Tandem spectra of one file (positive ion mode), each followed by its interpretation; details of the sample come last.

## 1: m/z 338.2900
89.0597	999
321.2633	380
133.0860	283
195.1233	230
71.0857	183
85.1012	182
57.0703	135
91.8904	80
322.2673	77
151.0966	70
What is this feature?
Likely formula C17H36O5 ([M+NH4]+, ion C17H40NO5+). Likely class: Organooxygen compounds. RT 5.1 min.
Structure candidates for C17H36O5 [M+NH4]+, most likely first: 2-[2-[2-(2-nonoxyethoxy)ethoxy]ethoxy]ethanol, CCCCCCCCCOCCOCCOCCOCCO (0.29) | 2-[2-[2-[2-(7-methyloctoxy)ethoxy]ethoxy]ethoxy]ethanol, CC(C)CCCCCCOCCOCCOCCOCCO (0.18) | 2-[2-[2-[2-(6-methyloctoxy)ethoxy]ethoxy]ethoxy]ethanol, CCC(C)CCCCCOCCOCCOCCOCCO (0.09) | not listed (0.44)
Peak assignments: 321.2633 C17H37O5+ | 195.1233 C8H19O5+ | 151.0966 C6H15O4+ | 85.1012 C6H13+ | 71.0857 C5H11+ | 57.0703 C4H9+

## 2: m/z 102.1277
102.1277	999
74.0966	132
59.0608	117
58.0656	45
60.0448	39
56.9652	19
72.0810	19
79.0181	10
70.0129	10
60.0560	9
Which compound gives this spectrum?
Ion formula C6H16N+; adduct and structure open. Likely class: Organonitrogen compounds. Possibly formed in the source. RT 6.2 min.
Peak assignments: 102.1277 precursor | 74.0966 C4H12N+ | 72.0810 C4H10N+ | 58.0656 C3H8N+

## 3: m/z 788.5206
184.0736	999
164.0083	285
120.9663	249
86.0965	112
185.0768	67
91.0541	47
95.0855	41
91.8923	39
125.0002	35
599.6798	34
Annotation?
Ion formula C43H76NNaO8P+; adduct and structure open. Likely class: Glycerophospholipids. Another ion of the same compound would help confirm this. RT 6.1 min.
Peak assignments: 164.0083 C2H8NNaO4P+ | 95.0855 C7H11+ | 91.0541 C7H7+ | 86.0965 C5H12N+

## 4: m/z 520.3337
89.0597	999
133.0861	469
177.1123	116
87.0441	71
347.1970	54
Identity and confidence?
C22H46O12, seen as [M+NH4]+; assigned to undecaethylene glycol, OCCOCCOCCOCCOCCOCCOCCOCCOCCOCCOCCO. Likely class: Organooxygen compounds. RT 2.7 min.
Structure candidates for C22H46O12 [M+NH4]+, most likely first: undecaethylene glycol, OCCOCCOCCOCCOCCOCCOCCOCCOCCOCCOCCO (0.96) | not listed (0.04)
Peak assignments: 177.1123 C8H17O4+ | 133.0861 C6H13O3+ | 89.0597 C4H9O2+ | 87.0441 C4H7O2+

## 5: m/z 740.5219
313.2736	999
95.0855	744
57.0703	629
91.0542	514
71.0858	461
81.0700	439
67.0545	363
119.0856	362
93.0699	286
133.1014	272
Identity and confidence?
Ion formula C41H75NO8P+; adduct and structure open. Likely class: Glycerophospholipids. RT 5.6 min.
Peak assignments: 313.2736 C19H37O3+ | 133.1014 C10H13+ | 119.0856 C9H11+ | 95.0855 C7H11+ | 93.0699 C7H9+ | 91.0542 C7H7+ | 81.0700 C6H9+ | 71.0858 C5H11+ | 67.0545 C5H7+ | 57.0703 C4H9+

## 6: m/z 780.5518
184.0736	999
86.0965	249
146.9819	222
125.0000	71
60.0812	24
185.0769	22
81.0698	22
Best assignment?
Ion formula C44H79NO8P+; adduct and structure open. Likely class: Glycerophospholipids. RT 6.0 min.
Peak assignments: 184.0736 C5H15NO4P+ | 125.0000 C2H6O4P+ | 86.0965 C5H12N+

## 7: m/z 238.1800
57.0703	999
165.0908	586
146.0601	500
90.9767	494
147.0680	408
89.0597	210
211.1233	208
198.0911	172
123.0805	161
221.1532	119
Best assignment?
Ion formula C14H24NO2+; adduct and structure open. RT 5.3 min.
Peak assignments: 221.1532 C14H21O2+ | 165.0908 C10H13O2+ | 123.0805 C8H11O+ | 57.0703 C4H9+

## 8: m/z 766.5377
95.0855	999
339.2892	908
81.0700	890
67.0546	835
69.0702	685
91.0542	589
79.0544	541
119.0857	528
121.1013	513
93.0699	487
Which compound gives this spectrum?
Ion formula C43H77NO8P+; adduct and structure open. Likely class: Glycerophospholipids. RT 6.2 min.
Peak assignments: 339.2892 C21H39O3+ | 121.1013 C9H13+ | 119.0857 C9H11+ | 95.0855 C7H11+ | 93.0699 C7H9+ | 91.0542 C7H7+ | 81.0700 C6H9+ | 79.0544 C6H7+ | 69.0702 C5H9+ | 67.0546 C5H7+

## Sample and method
Instrument: Q Exactive
Run type: blank
Title: Mice GI lumen contents
MassIVE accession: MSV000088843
